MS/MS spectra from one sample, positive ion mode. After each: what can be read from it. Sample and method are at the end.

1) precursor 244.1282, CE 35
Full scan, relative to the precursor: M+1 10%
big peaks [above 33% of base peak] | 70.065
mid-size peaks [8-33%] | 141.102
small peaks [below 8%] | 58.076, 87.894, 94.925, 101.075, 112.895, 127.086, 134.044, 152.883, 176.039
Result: C10H18N3O4+; most likely C10H17N3O4 as [M+H]+. No structure assigned. Estimated probability 0.97. Elutes at 9.8 min.
Peak formulas, by exact mass: 70.065 C4H8N+ | 127.086 C6H11N2O+ | 134.044 C4H8NO4+ | 141.102 C7H13N2O+
Candidates for C10H17N3O4 [M+H]+, with the chance of each: Gly-Pro-Ala, CC(NC(=O)C1CCCN1C(=O)CN)C(=O)O 0.21 | Pro-Ala-Gly, CC(NC(=O)C1CCCN1)C(=O)NCC(=O)O 0.05 | none of these 0.74

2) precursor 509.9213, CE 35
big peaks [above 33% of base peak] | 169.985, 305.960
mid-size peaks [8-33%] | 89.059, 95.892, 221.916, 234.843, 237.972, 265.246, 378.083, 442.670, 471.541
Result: No annotation. Elutes at 9.5 min.

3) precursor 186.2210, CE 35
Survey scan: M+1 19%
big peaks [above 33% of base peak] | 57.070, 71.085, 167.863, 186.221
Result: The ion is C12H28N+. Estimated probability 1.00. Elutes at 9.8 min.
Peak formulas, by exact mass: 57.070 C4H9+ | 71.085 C5H11+ | 186.221 C12H28N+ (precursor)

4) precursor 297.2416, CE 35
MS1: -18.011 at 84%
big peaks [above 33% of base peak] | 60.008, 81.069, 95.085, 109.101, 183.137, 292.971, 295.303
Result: The ion is C18H33O3+. Estimated probability 0.93. Elutes at 9.9 min.
Peak formulas, by exact mass: 81.069 C6H9+ | 95.085 C7H11+ | 109.101 C8H13+ | 183.137 C11H19O2+

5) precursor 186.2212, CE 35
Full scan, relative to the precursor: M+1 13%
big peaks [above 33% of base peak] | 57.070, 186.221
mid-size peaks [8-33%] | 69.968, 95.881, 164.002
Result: The ion is C12H28N+. Estimated probability 1.00. Elutes at 9.5 min.
Peak formulas, by exact mass: 57.070 C4H9+ | 186.221 C12H28N+ (precursor)

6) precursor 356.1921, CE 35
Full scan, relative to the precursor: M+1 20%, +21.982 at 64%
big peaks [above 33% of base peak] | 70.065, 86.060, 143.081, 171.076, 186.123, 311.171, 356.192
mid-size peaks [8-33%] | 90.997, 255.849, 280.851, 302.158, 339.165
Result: C15H26N5O5+; most likely C15H25N5O5 as [M+H]+. No structure assigned. Estimated probability 0.95. Elutes at 9.7 min.
Peak formulas, by exact mass: 70.065 C4H8N+ | 86.060 C4H8NO+ | 143.081 C6H11N2O2+ | 171.076 C7H11N2O3+ | 186.123 C8H16N3O2+ | 302.158 C12H22N4O5+• | 339.165 C15H23N4O5+ loss of NH3 | 356.192 C15H26N5O5+ (precursor)

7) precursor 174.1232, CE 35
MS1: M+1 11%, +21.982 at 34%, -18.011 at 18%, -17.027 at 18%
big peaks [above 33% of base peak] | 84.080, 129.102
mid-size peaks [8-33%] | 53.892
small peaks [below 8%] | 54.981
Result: The ion is C7H16N3O2+. Estimated probability 0.98. Elutes at 9.4 min.
Peak formulas, by exact mass: 84.080 C5H10N+ loss of C2H6N2O2 | 129.102 C6H13N2O+ loss of CH3NO

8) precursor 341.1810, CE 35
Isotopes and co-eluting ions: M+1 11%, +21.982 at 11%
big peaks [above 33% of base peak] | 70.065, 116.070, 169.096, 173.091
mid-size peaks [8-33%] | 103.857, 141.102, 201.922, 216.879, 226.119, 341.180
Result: C15H25N4O5+; most likely C15H24N4O5 as [M+H]+. No structure assigned. Estimated probability 0.98. Elutes at 9.9 min.
Peak formulas, by exact mass: 70.065 C4H8N+ | 116.070 C5H10NO2+ | 141.102 C7H13N2O+ | 169.096 C8H13N2O2+ | 173.091 C7H13N2O3+ | 226.119 C12H18O4+• | 341.180 C15H25N4O5+ (precursor)
Candidates for C15H24N4O5 [M+H]+, with the chance of each: CC(NC(=O)C1CCCN1)C(=O)NCC(=O)N1CCCC1C(=O)O (in silico) 0.23 | none of these 0.77

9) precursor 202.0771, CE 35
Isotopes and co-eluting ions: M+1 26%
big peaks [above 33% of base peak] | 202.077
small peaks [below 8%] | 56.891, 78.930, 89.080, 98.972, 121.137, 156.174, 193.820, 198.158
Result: No confident match or formula. Elutes at 9.6 min.

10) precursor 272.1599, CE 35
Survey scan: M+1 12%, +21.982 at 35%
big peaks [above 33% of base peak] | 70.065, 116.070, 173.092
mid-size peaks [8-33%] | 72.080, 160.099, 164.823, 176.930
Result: C12H22N3O4+; most likely C12H21N3O4 as [M+H]+. No structure assigned. Estimated probability 0.94. Elutes at 9.5 min.
Peak formulas, by exact mass: 70.065 C4H8N+ | 72.080 C4H10N+ | 116.070 C5H10NO2+ | 160.099 C10H12N2+• | 173.092 C7H13N2O3+ loss of C5H9NO
Candidates for C12H21N3O4 [M+H]+, with the chance of each: Val-Gly-Pro, CC(C)C(N)C(=O)NCC(=O)N1CCCC1C(=O)O 0.17 | Gly-Val-Pro, CC(C)C(NC(=O)CN)C(=O)N1CCCC1C(=O)O 0.07 | none of these 0.76

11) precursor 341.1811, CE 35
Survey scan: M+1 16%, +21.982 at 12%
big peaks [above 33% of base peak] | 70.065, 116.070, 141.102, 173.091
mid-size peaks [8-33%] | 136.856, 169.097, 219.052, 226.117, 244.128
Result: C15H25N4O5+; most likely C15H24N4O5 as [M+H]+. No structure assigned. Estimated probability 1.00. Elutes at 9.8 min.
Peak formulas, by exact mass: 70.065 C4H8N+ | 116.070 C5H10NO2+ | 141.102 C7H13N2O+ | 169.097 C8H13N2O2+ | 173.091 C7H13N2O3+ | 226.117 C10H16N3O3+ | 244.128 C10H18N3O4+ loss of C5H7NO
Candidates for C15H24N4O5 [M+H]+, with the chance of each: CC(NC(=O)C1CCCN1)C(=O)NCC(=O)N1CCCC1C(=O)O (in silico) 0.23 | none of these 0.77

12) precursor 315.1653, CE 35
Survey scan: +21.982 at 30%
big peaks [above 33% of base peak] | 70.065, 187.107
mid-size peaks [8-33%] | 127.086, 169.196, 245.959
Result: C13H23N4O5+; most likely C13H22N4O5 as [M+H]+. No structure assigned. Likely class: Polypeptides. Estimated probability 0.97. Elutes at 9.9 min.
Peak formulas, by exact mass: 70.065 C4H8N+ | 127.086 C6H11N2O+ | 187.107 C8H15N2O3+
Candidates for C13H22N4O5 [M+H]+, with the chance of each: CC(N)C(=O)NCC(=O)N1CCCC1C(=O)NC(C)C(=O)O (in silico) 0.21 | none of these 0.79

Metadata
Organism: Homo sapiens
Instrument: Obitrap ID-X Tribrid
Time: 872 days post-mortem
Method: HILIC, positive ESI, metabolomics
Material: tibial bone
Clinical group: deceased body donor
Decomposition stage: Skeletonised
Study: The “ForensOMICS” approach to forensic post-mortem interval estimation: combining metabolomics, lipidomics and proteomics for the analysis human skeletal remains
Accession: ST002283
